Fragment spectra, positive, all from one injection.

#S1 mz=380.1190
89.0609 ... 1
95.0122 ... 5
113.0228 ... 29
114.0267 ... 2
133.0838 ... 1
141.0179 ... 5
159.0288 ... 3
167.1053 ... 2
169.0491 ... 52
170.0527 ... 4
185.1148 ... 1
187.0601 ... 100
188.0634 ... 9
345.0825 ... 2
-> C14H22NO11+; most likely C14H18O11 as [M+NH4]+. No structure assigned. Class: Organooxygen compounds. Estimated probability 0.96. Retention time: 0.4 min.
Fragment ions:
  187.0601 C8H11O5+ (loss of C6H11NO6)
  169.0491 C8H9O4+
  141.0179 C6H5O4+
  113.0228 C5H5O3+
  95.0122 C5H3O2+
Ranked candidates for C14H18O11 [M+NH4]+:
  O=C(OCC(CO)OC1OC(C(=O)O)C(O)C(O)C1O)c1ccco1 (in silico) 0.09
  O=C(OCC(O)COC1OC(C(=O)O)C(O)C(O)C1O)c1ccco1 (in silico) 0.05
  none of these 0.86

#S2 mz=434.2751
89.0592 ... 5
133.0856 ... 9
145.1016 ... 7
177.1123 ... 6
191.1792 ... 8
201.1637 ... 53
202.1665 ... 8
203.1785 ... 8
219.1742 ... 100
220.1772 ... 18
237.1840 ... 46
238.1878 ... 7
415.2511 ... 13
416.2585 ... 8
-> C21H40NO8+; most likely C21H36O8 as [M+NH4]+. No structure assigned. Estimated probability 0.97. Retention time: 0.4 min.
Fragment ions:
  416.2585 C21H38NO7+ (loss of H2O)
  237.1840 C15H25O2+ (loss of C6H15NO6)
  219.1742 C15H23O+
  203.1785 C15H23+
  201.1637 C15H21+
  191.1792 C14H23+
  177.1123 C8H17O4+
  145.1016 C11H13+
  133.0856 C6H13O3+
  89.0592 C4H9O2+

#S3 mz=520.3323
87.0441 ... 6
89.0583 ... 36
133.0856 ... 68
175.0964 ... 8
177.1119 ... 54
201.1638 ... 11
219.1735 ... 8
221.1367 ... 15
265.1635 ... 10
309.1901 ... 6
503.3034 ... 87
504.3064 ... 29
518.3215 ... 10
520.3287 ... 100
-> The ion is C22H50NO12+. Class: Organooxygen compounds. Estimated probability 1.00. Retention time: 0.5 min.
Fragment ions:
  520.3287 C22H50NO12+ (precursor)
  503.3034 C22H47O12+ (loss of NH3)
  265.1635 C12H25O6+
  221.1367 C10H21O5+
  219.1735 C15H23O+
  201.1638 C15H21+
  177.1119 C8H17O4+
  175.0964 C8H15O4+
  133.0856 C6H13O3+
  89.0583 C4H9O2+
  87.0441 C4H7O2+

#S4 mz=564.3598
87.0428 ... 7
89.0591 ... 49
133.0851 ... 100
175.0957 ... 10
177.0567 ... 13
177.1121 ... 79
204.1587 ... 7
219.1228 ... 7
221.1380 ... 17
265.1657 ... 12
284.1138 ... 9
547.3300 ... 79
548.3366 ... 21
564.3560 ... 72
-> C24H50O13, [M+NH4]+: dodecaethylene glycol or an isomer (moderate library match). OCCOCCOCCOCCOCCOCCOCCOCCOCCOCCOCCOCCO. Belongs to Organooxygen compounds. Retention time: 0.5 min.
Fragment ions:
  564.3560 C24H54NO13+ (precursor)
  547.3300 C24H51O13+ (loss of NH3)
  265.1657 C12H25O6+
  221.1380 C10H21O5+
  177.1121 C8H17O4+
  175.0957 C8H15O4+
  133.0851 C6H13O3+
  89.0591 C4H9O2+
  87.0428 C4H7O2+

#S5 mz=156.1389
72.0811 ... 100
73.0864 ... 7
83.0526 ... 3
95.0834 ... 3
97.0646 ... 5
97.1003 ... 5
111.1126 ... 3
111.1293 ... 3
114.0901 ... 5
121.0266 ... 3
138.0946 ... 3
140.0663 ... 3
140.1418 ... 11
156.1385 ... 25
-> The ion is C9H18NO+. Estimated probability 0.96. Retention time: 0.6 min.
Fragment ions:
  156.1385 C9H18NO+ (precursor)
  114.0901 C6H12NO+ (loss of C3H6)
  97.1003 C7H13+ (loss of C2H5NO)
  97.0646 C6H9O+ (loss of C3H9N)
  72.0811 C4H10N+ (loss of C5H8O)

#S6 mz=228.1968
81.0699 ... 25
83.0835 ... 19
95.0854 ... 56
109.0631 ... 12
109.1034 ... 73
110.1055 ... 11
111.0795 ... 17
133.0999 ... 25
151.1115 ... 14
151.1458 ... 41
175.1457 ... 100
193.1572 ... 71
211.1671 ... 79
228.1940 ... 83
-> The ion is C13H26NO2+. Class: Fatty Acyls. Estimated probability 1.00. Retention time: 0.9 min.
Fragment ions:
  228.1940 C13H26NO2+ (precursor)
  211.1671 C13H23O2+ (loss of NH3)
  193.1572 C13H21O+ (loss of H2O + NH3)
  175.1457 C13H19+ (loss of 2 H2O + NH3)
  151.1115 C10H15O+ (loss of C3H11NO)
  133.0999 C10H13+ (loss of C3H13NO2)
  111.0795 C7H11O+ (loss of C6H15NO)
  109.0631 C7H9O+ (loss of C6H17NO)
  95.0854 C7H11+ (loss of C6H15NO2)
  83.0835 C6H11+ (loss of C7H15NO2)
  81.0699 C6H9+ (loss of C7H17NO2)

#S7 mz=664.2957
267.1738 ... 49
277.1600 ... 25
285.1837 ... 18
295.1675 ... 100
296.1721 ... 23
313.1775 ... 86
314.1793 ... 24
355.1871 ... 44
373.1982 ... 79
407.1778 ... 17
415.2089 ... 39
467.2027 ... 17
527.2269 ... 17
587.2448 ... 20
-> C33H46NO13+; most likely C33H42O13 as [M+NH4]+. No structure assigned. Estimated probability 0.97. Retention time: 2.2 min.
Fragment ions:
  587.2448 C31H39O11+ (loss of C2H7NO2)
  527.2269 C29H35O9+ (loss of C4H11NO4)
  467.2027 C27H31O7+ (loss of C6H15NO6)
  415.2089 C24H31O6+
  373.1982 C22H29O5+
  355.1871 C22H27O4+
  313.1775 C20H25O3+
  295.1675 C20H23O2+
  285.1837 C19H25O2+
  277.1600 C20H21O+
  267.1738 C19H23O+

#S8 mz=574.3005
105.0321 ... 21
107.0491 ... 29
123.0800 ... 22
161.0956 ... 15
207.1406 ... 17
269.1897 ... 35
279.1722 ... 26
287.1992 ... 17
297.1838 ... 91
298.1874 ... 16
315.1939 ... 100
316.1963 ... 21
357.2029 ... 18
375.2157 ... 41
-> C31H44NO9+; most likely C31H40O9 as [M+NH4]+. No structure assigned. Estimated probability 0.98. Retention time: 2.4 min.
Fragment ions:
  375.2157 C22H31O5+ (loss of C9H13NO4)
  357.2029 C22H29O4+
  315.1939 C20H27O3+
  297.1838 C20H25O2+
  287.1992 C19H27O2+
  279.1722 C20H23O+
  269.1897 C19H25O+
  161.0956 C11H13O+
  123.0800 C8H11O+
  107.0491 C7H7O+
  105.0321 C7H5O+

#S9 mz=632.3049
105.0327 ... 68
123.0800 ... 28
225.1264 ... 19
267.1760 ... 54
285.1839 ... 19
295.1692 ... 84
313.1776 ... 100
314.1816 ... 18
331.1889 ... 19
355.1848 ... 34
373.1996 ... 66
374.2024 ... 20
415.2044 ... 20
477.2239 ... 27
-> The ion is C33H46NO11+. Estimated probability 1.00. Retention time: 2.4 min.
Fragment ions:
  373.1996 C22H29O5+
  331.1889 C20H27O4+
  313.1776 C20H25O3+
  295.1692 C20H23O2+
  285.1839 C19H25O2+
  267.1760 C19H23O+
  225.1264 C16H17O+
  123.0800 C8H11O+
  105.0327 C7H5O+

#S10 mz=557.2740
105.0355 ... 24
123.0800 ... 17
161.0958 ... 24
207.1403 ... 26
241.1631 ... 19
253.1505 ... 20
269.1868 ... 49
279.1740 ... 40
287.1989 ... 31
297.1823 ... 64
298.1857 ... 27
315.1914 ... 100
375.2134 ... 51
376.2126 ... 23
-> The ion is C31H41O9+. This ion alone may not settle the call. Estimated probability 0.97. Retention time: 2.4 min.
Fragment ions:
  315.1914 C20H27O3+
  297.1823 C20H25O2+
  287.1989 C19H27O2+
  279.1740 C20H23O+
  269.1868 C19H25O+
  161.0958 C11H13O+
  123.0800 C8H11O+

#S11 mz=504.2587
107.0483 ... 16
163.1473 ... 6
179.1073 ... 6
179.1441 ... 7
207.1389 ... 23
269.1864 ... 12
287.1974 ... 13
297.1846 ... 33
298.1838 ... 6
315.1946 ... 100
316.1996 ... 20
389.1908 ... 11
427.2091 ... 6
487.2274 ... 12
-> C27H38NO8+; most likely C27H34O8 as [M+NH4]+. No structure assigned. Estimated probability 0.91. Retention time: 2.4 min.
Fragment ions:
  487.2274 C27H35O8+ (loss of NH3)
  427.2091 C25H31O6+ (loss of C2H7NO2)
  389.1908 C22H29O6+ (loss of C5H9NO2)
  315.1946 C20H27O3+ (loss of C7H11NO5)
  298.1838 C12H28NO7+
  297.1846 C20H25O2+
  287.1974 C19H27O2+
  269.1864 C19H25O+
  207.1389 C13H19O2+
  179.1441 C12H19O+
  179.1073 C11H15O2+
  163.1473 C12H19+
  107.0483 C7H7O+

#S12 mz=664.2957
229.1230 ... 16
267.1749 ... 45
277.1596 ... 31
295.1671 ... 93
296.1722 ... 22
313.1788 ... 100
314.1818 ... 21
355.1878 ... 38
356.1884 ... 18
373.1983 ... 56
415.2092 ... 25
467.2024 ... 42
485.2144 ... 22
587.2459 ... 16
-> C33H46NO13+; most likely C33H42O13 as [M+NH4]+. No structure assigned. Estimated probability 0.98. Retention time: 2.7 min.
Fragment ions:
  587.2459 C31H39O11+ (loss of C2H7NO2)
  485.2144 C27H33O8+ (loss of C6H13NO5)
  467.2024 C27H31O7+ (loss of C6H15NO6)
  415.2092 C24H31O6+
  373.1983 C22H29O5+
  355.1878 C22H27O4+
  313.1788 C20H25O3+
  295.1671 C20H23O2+
  277.1596 C20H21O+
  267.1749 C19H23O+
  229.1230 C15H17O2+

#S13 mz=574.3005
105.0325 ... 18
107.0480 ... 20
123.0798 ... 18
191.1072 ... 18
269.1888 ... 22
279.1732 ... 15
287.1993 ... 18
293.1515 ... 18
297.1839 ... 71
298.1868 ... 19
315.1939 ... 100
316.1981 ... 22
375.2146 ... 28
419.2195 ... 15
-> C31H44NO9+; most likely C31H40O9 as [M+NH4]+. No structure assigned. Estimated probability 0.99. Retention time: 3.0 min.
Fragment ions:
  375.2146 C22H31O5+ (loss of C9H13NO4)
  315.1939 C20H27O3+
  297.1839 C20H25O2+
  293.1515 C20H21O2+
  287.1993 C19H27O2+
  279.1732 C20H23O+
  269.1888 C19H25O+
  191.1072 C12H15O2+
  123.0798 C8H11O+
  107.0480 C7H7O+
  105.0325 C7H5O+
Ranked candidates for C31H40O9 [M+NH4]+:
  CC(=O)OC1CC(O)C(C)=CC2C(OC(=O)c3ccccc3)C(C)CC2(OC(C)=O)C(=O)C(C)=CC(O)C1(C)C 0.24
  none of these 0.76

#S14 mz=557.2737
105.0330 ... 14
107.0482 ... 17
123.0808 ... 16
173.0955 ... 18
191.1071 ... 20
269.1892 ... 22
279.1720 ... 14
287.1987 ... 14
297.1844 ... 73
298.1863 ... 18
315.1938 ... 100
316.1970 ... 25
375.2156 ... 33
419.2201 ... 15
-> C31H41O9+; most likely C31H40O9 as [M+H]+. No structure assigned. Estimated probability 0.98. Retention time: 3.2 min.
Fragment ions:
  419.2201 C27H31O4+ (loss of C4H10O5)
  375.2156 C22H31O5+ (loss of C9H10O4)
  315.1938 C20H27O3+
  297.1844 C20H25O2+
  287.1987 C19H27O2+
  279.1720 C20H23O+
  269.1892 C19H25O+
  191.1071 C12H15O2+
  173.0955 C12H13O+
  123.0808 C8H11O+
  107.0482 C7H7O+
  105.0330 C7H5O+

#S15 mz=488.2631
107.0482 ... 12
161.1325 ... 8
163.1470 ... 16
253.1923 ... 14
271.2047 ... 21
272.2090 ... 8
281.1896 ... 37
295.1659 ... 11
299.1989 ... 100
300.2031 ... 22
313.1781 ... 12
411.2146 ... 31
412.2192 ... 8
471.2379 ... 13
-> C27H38NO7+; most likely C27H34O7 as [M+NH4]+. No structure assigned. Class: Prenol lipids. Estimated probability 0.98. Retention time: 3.3 min.
Fragment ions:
  471.2379 C27H35O7+ (loss of NH3)
  411.2146 C25H31O5+ (loss of C2H7NO2)
  313.1781 C20H25O3+ (loss of C7H13NO4)
  299.1989 C20H27O2+ (loss of C7H11NO5)
  295.1659 C20H23O2+ (loss of C7H15NO5)
  281.1896 C20H25O+
  271.2047 C19H27O+
  253.1923 C19H25+
  163.1470 C12H19+
  161.1325 C12H17+
  107.0482 C7H7O+

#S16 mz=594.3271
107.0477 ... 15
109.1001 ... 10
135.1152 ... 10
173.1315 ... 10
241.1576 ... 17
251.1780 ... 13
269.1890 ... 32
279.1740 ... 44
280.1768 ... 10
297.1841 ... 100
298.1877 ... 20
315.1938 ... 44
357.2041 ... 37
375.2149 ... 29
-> C31H48NO10+; most likely C31H44O10 as [M+NH4]+. No structure assigned. Estimated probability 0.98. Retention time: 3.8 min.
Fragment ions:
  375.2149 C22H31O5+
  357.2041 C22H29O4+
  315.1938 C20H27O3+
  297.1841 C20H25O2+
  279.1740 C20H23O+
  269.1890 C19H25O+
  251.1780 C19H23+
  241.1576 C17H21O+
  173.1315 C13H17+
  135.1152 C10H15+
  109.1001 C8H13+
  107.0477 C7H7O+

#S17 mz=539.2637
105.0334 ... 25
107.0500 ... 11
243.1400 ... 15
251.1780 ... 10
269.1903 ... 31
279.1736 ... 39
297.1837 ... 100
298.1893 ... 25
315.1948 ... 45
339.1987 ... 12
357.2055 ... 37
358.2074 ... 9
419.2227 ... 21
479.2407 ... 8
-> The ion is C31H39O8+. Class: Prenol lipids. Estimated probability 0.99. Retention time: 3.9 min.
Fragment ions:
  479.2407 C29H35O6+ (loss of C2H4O2)
  419.2227 C27H31O4+ (loss of C4H8O4)
  357.2055 C22H29O4+ (loss of C9H10O4)
  315.1948 C20H27O3+
  297.1837 C20H25O2+
  279.1736 C20H23O+
  269.1903 C19H25O+
  251.1780 C19H23+
  243.1400 C16H19O2+
  107.0500 C7H7O+
  105.0334 C7H5O+

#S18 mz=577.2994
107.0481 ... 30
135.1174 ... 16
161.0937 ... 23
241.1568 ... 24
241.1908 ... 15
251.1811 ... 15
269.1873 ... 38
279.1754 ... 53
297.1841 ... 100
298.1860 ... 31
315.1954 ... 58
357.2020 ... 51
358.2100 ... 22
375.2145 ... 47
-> The ion is C31H45O10+. Estimated probability 0.93. Retention time: 3.9 min.
Fragment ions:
  375.2145 C22H31O5+
  357.2020 C22H29O4+
  315.1954 C20H27O3+
  297.1841 C20H25O2+
  279.1754 C20H23O+
  269.1873 C19H25O+
  251.1811 C19H23+
  241.1568 C17H21O+
  135.1174 C10H15+
  107.0481 C7H7O+

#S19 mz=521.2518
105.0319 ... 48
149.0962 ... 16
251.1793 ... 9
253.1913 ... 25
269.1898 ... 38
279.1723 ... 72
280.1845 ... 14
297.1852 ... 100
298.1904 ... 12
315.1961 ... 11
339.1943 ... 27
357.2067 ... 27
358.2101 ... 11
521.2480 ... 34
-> The ion is C31H37O7+. Estimated probability 0.97. Retention time: 3.9 min.
Fragment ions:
  521.2480 C31H37O7+ (precursor)
  357.2067 C22H29O4+ (loss of C9H8O3)
  339.1943 C22H27O3+ (loss of C9H10O4)
  315.1961 C20H27O3+
  297.1852 C20H25O2+
  279.1723 C20H23O+
  269.1898 C19H25O+
  251.1793 C19H23+
  149.0962 C10H13O+
  105.0319 C7H5O+

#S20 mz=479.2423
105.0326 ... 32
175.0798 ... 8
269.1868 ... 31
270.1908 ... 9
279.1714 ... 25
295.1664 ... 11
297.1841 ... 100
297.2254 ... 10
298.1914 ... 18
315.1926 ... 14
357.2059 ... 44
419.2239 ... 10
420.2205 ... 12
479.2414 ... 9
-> The ion is C29H35O6+. Class: Prenol lipids. Estimated probability 0.99. Retention time: 4.0 min.
Fragment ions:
  479.2414 C29H35O6+ (precursor)
  419.2239 C27H31O4+ (loss of C2H4O2)
  357.2059 C22H29O4+ (loss of C7H6O2)
  315.1926 C20H27O3+ (loss of C9H8O3)
  297.1841 C20H25O2+ (loss of C9H10O4)
  295.1664 C20H23O2+ (loss of C9H12O4)
  279.1714 C20H23O+
  269.1868 C19H25O+
  105.0326 C7H5O+

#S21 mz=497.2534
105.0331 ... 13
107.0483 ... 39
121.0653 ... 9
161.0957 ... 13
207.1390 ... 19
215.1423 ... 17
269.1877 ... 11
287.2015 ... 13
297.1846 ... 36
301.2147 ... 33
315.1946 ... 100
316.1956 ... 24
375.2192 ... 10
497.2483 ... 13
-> The ion is C29H37O7+. Estimated probability 0.99. Retention time: 4.3 min.
Fragment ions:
  497.2483 C29H37O7+ (precursor)
  375.2192 C22H31O5+ (loss of C7H6O2)
  315.1946 C20H27O3+ (loss of C9H10O4)
  301.2147 C20H29O2+ (loss of C9H8O5)
  297.1846 C20H25O2+
  287.2015 C19H27O2+
  269.1877 C19H25O+
  215.1423 C15H19O+
  207.1390 C13H19O2+
  161.0957 C11H13O+
  121.0653 C8H9O+
  107.0483 C7H7O+
  105.0331 C7H5O+

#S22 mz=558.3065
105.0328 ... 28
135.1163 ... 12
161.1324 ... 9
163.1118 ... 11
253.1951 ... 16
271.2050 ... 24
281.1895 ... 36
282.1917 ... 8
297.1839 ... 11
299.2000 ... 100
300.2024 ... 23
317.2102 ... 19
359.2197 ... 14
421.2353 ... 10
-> The ion is C29H45NNaO8+. This ion alone may not settle the call. Estimated probability 0.94. Retention time: 4.3 min.
Fragment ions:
  163.1118 C11H15O+
  161.1324 C12H17+
  135.1163 C10H15+
  105.0328 C7H5O+

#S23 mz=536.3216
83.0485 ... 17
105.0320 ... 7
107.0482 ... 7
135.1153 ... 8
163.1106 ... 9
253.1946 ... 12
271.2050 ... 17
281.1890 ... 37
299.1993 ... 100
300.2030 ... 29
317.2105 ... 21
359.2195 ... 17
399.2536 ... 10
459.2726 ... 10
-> C29H46NO8+; most likely C29H42O8 as [M+NH4]+. No structure assigned. Estimated probability 0.94. Retention time: 4.4 min.
Fragment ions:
  459.2726 C27H39O6+ (loss of C2H7NO2)
  399.2536 C25H35O4+ (loss of C4H11NO4)
  359.2195 C22H31O4+ (loss of C7H15NO4)
  317.2105 C20H29O3+
  299.1993 C20H27O2+
  281.1890 C20H25O+
  271.2050 C19H27O+
  253.1946 C19H25+
  163.1106 C11H15O+
  135.1153 C10H15+
  107.0482 C7H7O+
  105.0320 C7H5O+
  83.0485 C5H7O+

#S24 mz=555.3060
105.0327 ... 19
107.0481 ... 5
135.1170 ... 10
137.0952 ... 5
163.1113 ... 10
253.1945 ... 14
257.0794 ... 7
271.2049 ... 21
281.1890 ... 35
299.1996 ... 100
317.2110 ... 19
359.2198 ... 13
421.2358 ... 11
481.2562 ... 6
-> The ion is C31H43N2O7+. This ion alone may not settle the call. Estimated probability 0.95. Retention time: 4.5 min.
Fragment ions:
  481.2562 C29H37O6+ (loss of C2H6N2O)
  317.2110 C20H29O3+
  299.1996 C20H27O2+
  281.1890 C20H25O+
  271.2049 C19H27O+
  257.0794 C15H13O4+
  253.1945 C19H25+
  163.1113 C11H15O+
  137.0952 C9H13O+
  135.1170 C10H15+
  107.0481 C7H7O+
  105.0327 C7H5O+

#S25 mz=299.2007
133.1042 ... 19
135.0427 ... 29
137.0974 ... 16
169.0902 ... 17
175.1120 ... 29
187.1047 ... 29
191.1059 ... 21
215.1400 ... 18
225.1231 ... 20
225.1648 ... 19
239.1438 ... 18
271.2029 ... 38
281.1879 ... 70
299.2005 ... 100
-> The ion is C20H27O2+. Estimated probability 0.95. Retention time: 4.6 min.
Fragment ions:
  299.2005 C20H27O2+ (precursor)
  281.1879 C20H25O+ (loss of H2O)
  271.2029 C19H27O+ (loss of CO)
  239.1438 C17H19O+ (loss of C3H8O)
  225.1648 C17H21+ (loss of C3H6O2)
  215.1400 C15H19O+ (loss of C5H8O)
  191.1059 C12H15O2+ (loss of C8H12)
  175.1120 C12H15O+ (loss of C8H12O)
  137.0974 C9H13O+ (loss of C11H14O)
  135.0427 C8H7O2+ (loss of C12H20)

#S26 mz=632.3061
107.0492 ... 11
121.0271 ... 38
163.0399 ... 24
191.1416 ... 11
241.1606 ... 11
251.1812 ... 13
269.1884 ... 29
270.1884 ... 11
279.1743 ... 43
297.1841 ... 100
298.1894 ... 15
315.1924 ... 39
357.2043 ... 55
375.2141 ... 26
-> C33H46NO11+; most likely C33H42O11 as [M+NH4]+. No structure assigned. Class: Prenol lipids. Estimated probability 0.94. Retention time: 4.8 min.
Fragment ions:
  375.2141 C22H31O5+
  357.2043 C22H29O4+
  315.1924 C20H27O3+
  297.1841 C20H25O2+
  279.1743 C20H23O+
  269.1884 C19H25O+
  251.1812 C19H23+
  241.1606 C17H21O+
  191.1416 C13H19O+
  163.0399 C9H7O3+
  121.0271 C7H5O2+
  107.0492 C7H7O+

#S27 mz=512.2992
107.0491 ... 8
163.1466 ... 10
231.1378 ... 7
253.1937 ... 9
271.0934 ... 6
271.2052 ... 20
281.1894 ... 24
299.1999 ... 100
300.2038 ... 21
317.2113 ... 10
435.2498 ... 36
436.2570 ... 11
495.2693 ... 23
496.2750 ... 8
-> C30H42NO6+; most likely C30H38O6 as [M+NH4]+. No structure assigned. Class: Prenol lipids. Estimated probability 0.97. Retention time: 4.9 min.
Fragment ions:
  495.2693 C30H39O6+ (loss of NH3)
  435.2498 C28H35O4+ (loss of C2H7NO2)
  317.2113 C20H29O3+ (loss of C10H13NO3)
  299.1999 C20H27O2+
  281.1894 C20H25O+
  271.2052 C19H27O+
  271.0934 C16H15O4+
  253.1937 C19H25+
  231.1378 C15H19O2+
  163.1466 C12H19+
  107.0491 C7H7O+
Ranked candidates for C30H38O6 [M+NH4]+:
  CC(=O)OC12CC(C)C(OC(=O)Cc3ccccc3)C1C1OC1(C)CCC1C(C=C(C)C2=O)C1(C)C (in silico) 0.09
  C=C1CCC2C(C=C(C)C(=O)C3(OC(C)=O)CC(C)C(OC(=O)Cc4ccccc4)C3C1O)C2(C)C 0.09
  CC(=O)OC12CC(C)C(OC(=O)Cc3ccccc3)C1C=C(CO)CCC1C(C=C(C)C2=O)C1(C)C 0.03
  none of these 0.79

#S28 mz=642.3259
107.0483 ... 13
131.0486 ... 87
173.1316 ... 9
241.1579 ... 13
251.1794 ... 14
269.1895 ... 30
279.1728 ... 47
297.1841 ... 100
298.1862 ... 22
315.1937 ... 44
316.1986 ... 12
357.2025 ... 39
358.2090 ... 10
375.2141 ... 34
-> C35H48NO10+; most likely C35H44O10 as [M+NH4]+. No structure assigned. Estimated probability 0.99. Retention time: 4.9 min.
Fragment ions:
  375.2141 C22H31O5+
  358.2090 C14H32NO9+
  357.2025 C22H29O4+
  315.1937 C20H27O3+
  297.1841 C20H25O2+
  279.1728 C20H23O+
  269.1895 C19H25O+
  251.1794 C19H23+
  241.1579 C17H21O+
  173.1316 C13H17+
  131.0486 C9H7O+
  107.0483 C7H7O+

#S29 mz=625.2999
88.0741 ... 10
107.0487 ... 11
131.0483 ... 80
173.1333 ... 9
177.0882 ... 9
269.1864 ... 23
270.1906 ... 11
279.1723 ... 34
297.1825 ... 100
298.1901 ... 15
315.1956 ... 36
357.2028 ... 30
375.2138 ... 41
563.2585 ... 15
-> C35H45O10+; most likely C35H44O10 as [M+H]+. No structure assigned. Estimated probability 0.96. Retention time: 5.0 min.
Fragment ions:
  563.2585 C33H39O8+ (loss of C2H6O2)
  375.2138 C22H31O5+
  357.2028 C22H29O4+
  315.1956 C20H27O3+
  297.1825 C20H25O2+
  279.1723 C20H23O+
  269.1864 C19H25O+
  173.1333 C13H17+
  131.0483 C9H7O+
  107.0487 C7H7O+

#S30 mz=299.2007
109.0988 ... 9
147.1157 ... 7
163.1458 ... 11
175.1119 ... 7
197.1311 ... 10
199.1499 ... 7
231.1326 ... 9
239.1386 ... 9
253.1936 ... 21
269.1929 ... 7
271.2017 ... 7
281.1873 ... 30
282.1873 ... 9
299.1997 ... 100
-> The ion is C20H27O2+. Estimated probability 0.93. Retention time: 5.0 min.
Fragment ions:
  299.1997 C20H27O2+ (precursor)
  281.1873 C20H25O+ (loss of H2O)
  253.1936 C19H25+ (loss of CH2O2)
  199.1499 C15H19+ (loss of C5H8O2)
  197.1311 C15H17+ (loss of C5H10O2)
  175.1119 C12H15O+ (loss of C8H12O)
  147.1157 C11H15+ (loss of C9H12O2)

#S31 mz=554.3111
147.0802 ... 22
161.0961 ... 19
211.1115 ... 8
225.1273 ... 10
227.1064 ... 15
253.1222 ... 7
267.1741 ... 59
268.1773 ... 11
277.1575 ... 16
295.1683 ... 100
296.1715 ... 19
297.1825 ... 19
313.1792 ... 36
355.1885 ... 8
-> C32H44NO7+; most likely C32H40O7 as [M+NH4]+. No structure assigned. Class: Prenol lipids. Estimated probability 0.98. Retention time: 5.0 min.
Fragment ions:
  355.1885 C22H27O4+ (loss of C10H17NO3)
  313.1792 C20H25O3+
  297.1825 C20H25O2+
  295.1683 C20H23O2+
  277.1575 C20H21O+
  267.1741 C19H23O+
  253.1222 C17H17O2+
  227.1064 C15H15O2+
  225.1273 C16H17O+
  211.1115 C15H15O+
  161.0961 C11H13O+
  147.0802 C10H11O+
Ranked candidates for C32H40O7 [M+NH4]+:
  CC(=O)OC12C(OC(=O)CCCc3ccccc3)C(C)C3(O)C4C=C(C)C(=O)C4C(O)C(C)=CC3C1C2(C)C (in silico) 0.12
  none of these 0.88

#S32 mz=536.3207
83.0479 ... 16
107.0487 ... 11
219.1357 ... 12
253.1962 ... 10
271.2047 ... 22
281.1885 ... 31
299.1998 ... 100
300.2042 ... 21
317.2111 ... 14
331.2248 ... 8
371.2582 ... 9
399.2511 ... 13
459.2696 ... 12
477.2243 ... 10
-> C29H46NO8+; most likely C29H42O8 as [M+NH4]+. No structure assigned. Estimated probability 0.98. Retention time: 5.2 min.
Fragment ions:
  459.2696 C27H39O6+ (loss of C2H7NO2)
  399.2511 C25H35O4+ (loss of C4H11NO4)
  371.2582 C24H35O3+ (loss of C5H11NO5)
  331.2248 C21H31O3+
  317.2111 C20H29O3+
  299.1998 C20H27O2+
  281.1885 C20H25O+
  271.2047 C19H27O+
  253.1962 C19H25+
  219.1357 C14H19O2+
  107.0487 C7H7O+
  83.0479 C5H7O+

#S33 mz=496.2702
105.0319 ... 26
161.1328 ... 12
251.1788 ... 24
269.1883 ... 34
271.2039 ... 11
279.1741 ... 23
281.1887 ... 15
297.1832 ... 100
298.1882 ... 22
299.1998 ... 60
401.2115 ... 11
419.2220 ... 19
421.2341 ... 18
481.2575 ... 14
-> C29H38NO6+; most likely C29H34O6 as [M+NH4]+. No structure assigned. Class: Prenol lipids. Estimated probability 0.98. Retention time: 5.3 min.
Fragment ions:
  421.2341 C27H33O4+ (loss of C2H5NO2)
  419.2220 C27H31O4+ (loss of C2H7NO2)
  401.2115 C27H29O3+ (loss of C2H9NO3)
  299.1998 C20H27O2+ (loss of C9H11NO4)
  297.1832 C20H25O2+ (loss of C9H13NO4)
  281.1887 C20H25O+
  279.1741 C20H23O+
  271.2039 C19H27O+
  269.1883 C19H25O+
  251.1788 C19H23+
  161.1328 C12H17+
  105.0319 C7H5O+

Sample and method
Sample origin: Euphorbia weberbaueri
Instrument: Maxis II q-TOF
Study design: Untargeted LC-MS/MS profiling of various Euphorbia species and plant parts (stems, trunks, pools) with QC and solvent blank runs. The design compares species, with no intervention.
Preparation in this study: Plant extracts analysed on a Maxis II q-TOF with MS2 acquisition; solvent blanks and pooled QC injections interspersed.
Dataset: Various plant parts
Tags: Euphorbia, LC-MS
